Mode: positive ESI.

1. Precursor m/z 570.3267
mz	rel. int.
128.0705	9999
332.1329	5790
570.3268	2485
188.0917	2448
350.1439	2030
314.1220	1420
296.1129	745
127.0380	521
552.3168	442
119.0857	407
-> Fragments: 332.1329 C14H22NO8+, 128.0705 C6H10NO2+. The ion is best explained as C29H48NO10+. Observed at 346 s.

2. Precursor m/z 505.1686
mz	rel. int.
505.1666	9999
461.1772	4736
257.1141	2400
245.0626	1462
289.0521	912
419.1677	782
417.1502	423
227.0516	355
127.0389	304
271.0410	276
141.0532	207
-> C23H30NaO11+; most likely C23H30O11 as [M+Na]+. No structure assigned. (p = 0.93). Observed at 376 s.

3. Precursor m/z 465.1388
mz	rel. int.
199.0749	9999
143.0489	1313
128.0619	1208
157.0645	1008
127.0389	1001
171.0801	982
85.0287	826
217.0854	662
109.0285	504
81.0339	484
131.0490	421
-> Assigned ions: 199.0749 C13H11O2+, 157.0645 C11H9O+, 143.0489 C10H7O+, 127.0389 C6H7O3+. The ion is C22H25O11+. (p = 1.00). Observed at 363 s.

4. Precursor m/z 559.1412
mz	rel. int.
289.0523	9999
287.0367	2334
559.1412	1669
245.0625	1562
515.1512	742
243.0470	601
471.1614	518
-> Assigned ions: 515.1512 C24H28NaO11+, 471.1614 C23H28NaO9+, 289.0523 C9H14NaO9+, 287.0367 C9H12NaO9+, 245.0625 C8H14NaO7+, 243.0470 C8H12NaO7+. C25H28NaO13+; most likely C25H28O13 as [M+Na]+. No structure assigned. (p = 0.94). Observed at 352 s.

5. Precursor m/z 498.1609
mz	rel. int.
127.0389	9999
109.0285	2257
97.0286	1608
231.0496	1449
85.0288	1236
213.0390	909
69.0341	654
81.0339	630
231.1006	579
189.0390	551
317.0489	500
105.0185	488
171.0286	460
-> Assigned ions: 127.0389 C6H7O3+, 109.0285 C6H5O2+. C22H28NO12+; most likely C22H24O12 as [M+NH4]+. No structure assigned. (p = 0.97). Observed at 369 s.

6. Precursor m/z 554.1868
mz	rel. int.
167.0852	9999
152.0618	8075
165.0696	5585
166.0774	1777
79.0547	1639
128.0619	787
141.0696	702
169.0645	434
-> C25H32NO13+; most likely C25H28O13 as [M+NH4]+. No structure assigned. Another ion of the same compound would help confirm this. (p = 0.88). Observed at 352 s.

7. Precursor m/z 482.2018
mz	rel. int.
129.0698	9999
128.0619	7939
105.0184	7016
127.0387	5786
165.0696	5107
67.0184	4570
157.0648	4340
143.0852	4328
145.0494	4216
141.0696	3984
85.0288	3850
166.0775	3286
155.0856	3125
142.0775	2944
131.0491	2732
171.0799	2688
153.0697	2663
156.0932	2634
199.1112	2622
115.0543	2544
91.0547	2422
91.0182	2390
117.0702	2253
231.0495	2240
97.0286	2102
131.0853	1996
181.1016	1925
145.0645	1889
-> Main product ions: 129.0698 C10H9+, 127.0387 C6H7O3+, 105.0184 C3H5O4+. C23H32NO10+; most likely C23H28O10 as [M+NH4]+. No structure assigned. (p = 0.99). Observed at 348 s.

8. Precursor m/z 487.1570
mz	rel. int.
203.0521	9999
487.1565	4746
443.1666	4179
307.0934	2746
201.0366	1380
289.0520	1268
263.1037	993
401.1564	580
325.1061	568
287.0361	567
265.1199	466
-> Peaks explained: 443.1666 C22H28NaO8+, 203.0521 C6H12NaO6+. C23H28NaO10+; most likely C23H28O10 as [M+Na]+. No structure assigned. Class: Fatty Acyls. (p = 0.96). Observed at 354 s.
Candidates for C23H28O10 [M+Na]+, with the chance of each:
- CC#CC#CC#CC=CCCC(CCOC(=O)CC(=O)O)OC1OC(CO)C(O)C(O)C1O (46%)
- none of these (54%)

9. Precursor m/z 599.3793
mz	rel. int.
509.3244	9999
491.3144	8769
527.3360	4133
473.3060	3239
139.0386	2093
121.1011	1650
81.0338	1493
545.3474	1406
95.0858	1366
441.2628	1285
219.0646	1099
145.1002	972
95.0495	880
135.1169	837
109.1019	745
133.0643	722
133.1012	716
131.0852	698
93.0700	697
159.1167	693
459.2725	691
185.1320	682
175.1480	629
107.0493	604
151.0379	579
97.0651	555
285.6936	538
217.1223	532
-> Peaks explained: 527.3360 C32H47O6+, 509.3244 C32H45O5+, 139.0386 C7H7O3+, 121.1011 C9H13+. C32H55O10+; most likely C32H54O10 as [M+H]+. No structure assigned. (p = 0.91). Observed at 374 s.

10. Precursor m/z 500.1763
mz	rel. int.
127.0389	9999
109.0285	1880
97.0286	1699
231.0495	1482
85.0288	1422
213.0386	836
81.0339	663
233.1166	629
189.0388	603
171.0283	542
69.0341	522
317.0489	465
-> Main product ions: 127.0389 C6H7O3+, 109.0285 C6H5O2+, 97.0286 C5H5O2+. C22H30NO12+; most likely C22H26O12 as [M+NH4]+. No structure assigned. (p = 0.97). Observed at 373 s.

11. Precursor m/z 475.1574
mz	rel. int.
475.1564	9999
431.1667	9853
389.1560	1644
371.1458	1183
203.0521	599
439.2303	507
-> Fragment formulas: 431.1667 C21H28NaO8+, 389.1560 C19H26NaO7+, 371.1458 C19H24NaO6+, 203.0521 C6H12NaO6+. C22H28NaO10+; most likely C22H28O10 as [M+Na]+. No structure assigned. (p = 0.95). Observed at 346 s.

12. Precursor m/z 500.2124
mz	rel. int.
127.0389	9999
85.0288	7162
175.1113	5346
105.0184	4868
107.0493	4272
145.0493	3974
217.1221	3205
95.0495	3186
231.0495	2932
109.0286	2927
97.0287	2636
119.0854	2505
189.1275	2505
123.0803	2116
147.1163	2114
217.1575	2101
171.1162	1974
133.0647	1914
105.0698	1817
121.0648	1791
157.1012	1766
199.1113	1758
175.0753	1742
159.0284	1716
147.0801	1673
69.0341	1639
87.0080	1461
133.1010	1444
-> Peaks explained: 175.1113 C12H15O+, 127.0389 C6H7O3+, 105.0184 C3H5O4+, 85.0288 C4H5O2+. C23H34NO11+; most likely C23H30O11 as [M+NH4]+. No structure assigned. (p = 0.99). Observed at 375 s.

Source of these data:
Organism or sample type: Chamaemelum nobile
Instrument: Orbitrap Fusion
Material: flower
Setting: botanical garden, adult live plants
Dataset: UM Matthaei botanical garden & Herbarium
Keywords: Plant peptides
